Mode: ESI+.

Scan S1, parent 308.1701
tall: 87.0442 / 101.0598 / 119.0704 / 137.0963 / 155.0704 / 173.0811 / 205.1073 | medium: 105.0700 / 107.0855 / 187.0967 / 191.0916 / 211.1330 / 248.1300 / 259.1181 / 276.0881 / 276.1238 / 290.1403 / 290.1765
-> Ion C13H26NO7+, likely [M+NH4]+ of C13H22O7; structure open. Estimated probability 0.96. Observed at 6.2 min.
Candidates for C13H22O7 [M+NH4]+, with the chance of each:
- COC(=O)CC(C)OC(=O)CC(C)OC(=O)CC(C)O (0.51)
- something else (0.49)
Peak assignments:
- 87.0442: C4H7O2+
- 101.0598: C5H9O2+
- 105.0700: C8H9+
- 107.0855: C8H11+
- 119.0704: C5H11O3+
- 137.0963: C9H13O+
- 155.0704: C8H11O3+
- 173.0811: C8H13O4+
- 187.0967: C9H15O4+
- 191.0916: C8H15O5+
- 205.1073: C9H17O5+
- 211.1330: C12H19O3+ (loss of CH7NO4)
- 259.1181: C12H19O6+ (loss of CH7NO)

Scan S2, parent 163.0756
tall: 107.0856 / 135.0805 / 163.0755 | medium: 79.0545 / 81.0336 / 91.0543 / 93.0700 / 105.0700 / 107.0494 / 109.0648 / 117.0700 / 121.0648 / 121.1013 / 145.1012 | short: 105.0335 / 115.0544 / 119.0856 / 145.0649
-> Composition C10H11O2+; not identified further. Estimated probability 1.00. Observed at 6.2 min.
Peak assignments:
- 79.0545: C6H7+ (loss of C4H4O2)
- 81.0336: C5H5O+ (loss of C5H6O)
- 91.0543: C7H7+ (loss of C3H4O2)
- 93.0700: C7H9+ (loss of C3H2O2)
- 105.0700: C8H9+ (loss of C2H2O2)
- 107.0494: C7H7O+ (loss of C3H4O)
- 107.0856: C8H11+ (loss of C2O2)
- 109.0648: C7H9O+ (loss of C3H2O)
- 117.0700: C9H9+ (loss of CH2O2)
- 121.0648: C8H9O+ (loss of C2H2O)
- 135.0805: C9H11O+ (loss of CO)
- 145.0649: C10H9O+ (loss of H2O)
- 163.0755: precursor

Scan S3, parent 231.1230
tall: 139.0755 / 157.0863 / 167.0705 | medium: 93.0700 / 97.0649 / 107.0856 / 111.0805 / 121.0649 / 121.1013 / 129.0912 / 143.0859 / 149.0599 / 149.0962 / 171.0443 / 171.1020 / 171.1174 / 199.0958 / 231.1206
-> Ion C11H19O5+, likely [M+H]+ of C11H18O5; structure open. Estimated probability 0.97. Observed at 6.2 min.
Peak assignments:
- 93.0700: C7H9+
- 97.0649: C6H9O+
- 107.0856: C8H11+
- 111.0805: C7H11O+
- 121.0649: C8H9O+
- 121.1013: C9H13+
- 129.0912: C7H13O2+
- 139.0755: C8H11O2+ (loss of C3H8O3)
- 149.0599: C9H9O2+ (loss of C2H10O3)
- 149.0962: C10H13O+ (loss of CH6O4)
- 157.0863: C8H13O3+ (loss of C3H6O2)
- 167.0705: C9H11O3+ (loss of C2H8O2)
- 171.1020: C9H15O3+ (loss of C2H4O2)
- 199.0958: C10H15O4+ (loss of CH4O)
- 231.1206: precursor

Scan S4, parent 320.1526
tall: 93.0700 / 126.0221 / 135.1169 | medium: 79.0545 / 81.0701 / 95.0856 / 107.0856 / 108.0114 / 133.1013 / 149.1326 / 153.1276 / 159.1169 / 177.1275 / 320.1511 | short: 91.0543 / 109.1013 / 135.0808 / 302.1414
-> Composition C14H26NO5S+; not identified further. Estimated probability 0.98. Observed at 6.2 min.
Peak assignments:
- 79.0545: C6H7+
- 81.0701: C6H9+
- 91.0543: C7H7+
- 93.0700: C7H9+
- 95.0856: C7H11+
- 107.0856: C8H11+
- 108.0114: C2H6NO2S+
- 109.1013: C8H13+
- 126.0221: C2H8NO3S+
- 133.1013: C10H13+
- 135.1169: C10H15+
- 149.1326: C11H17+
- 153.1276: C10H17O+
- 159.1169: C12H15+
- 177.1275: C12H17O+
- 302.1414: C14H24NO4S+ (loss of H2O)
- 320.1511: precursor

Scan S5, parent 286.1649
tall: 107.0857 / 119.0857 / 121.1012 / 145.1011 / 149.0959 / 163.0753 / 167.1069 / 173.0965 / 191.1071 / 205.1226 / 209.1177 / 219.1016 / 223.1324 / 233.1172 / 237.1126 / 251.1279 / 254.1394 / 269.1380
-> Tentative composition C14H24NO5+. Estimated probability 0.87. Observed at 6.2 min.
Peak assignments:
- 107.0857: C8H11+
- 119.0857: C9H11+
- 121.1012: C9H13+
- 145.1011: C11H13+
- 149.0959: C10H13O+
- 167.1069: C10H15O2+
- 173.0965: C12H13O+
- 191.1071: C12H15O2+ (loss of C2H9NO3)
- 205.1226: C13H17O2+ (loss of CH7NO3)
- 209.1177: C12H17O3+ (loss of C2H7NO2)
- 219.1016: C13H15O3+ (loss of CH9NO2)
- 223.1324: C13H19O3+ (loss of CH5NO2)
- 233.1172: C14H17O3+ (loss of 2 H2O + NH3)
- 237.1126: C13H17O4+ (loss of CH7NO)
- 251.1279: C14H19O4+ (loss of H2O + NH3)
- 254.1394: C13H20NO4+ (loss of CH4O)
- 269.1380: C14H21O5+ (loss of NH3)

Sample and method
Source given for the study: environmental samples
Acquired on: Q Exactive
This injection: material: reef seawater dissolved organic matter (PPL extract); setting: coral reef, Moorea; extract: solid-phase extraction (PPL)
Dataset: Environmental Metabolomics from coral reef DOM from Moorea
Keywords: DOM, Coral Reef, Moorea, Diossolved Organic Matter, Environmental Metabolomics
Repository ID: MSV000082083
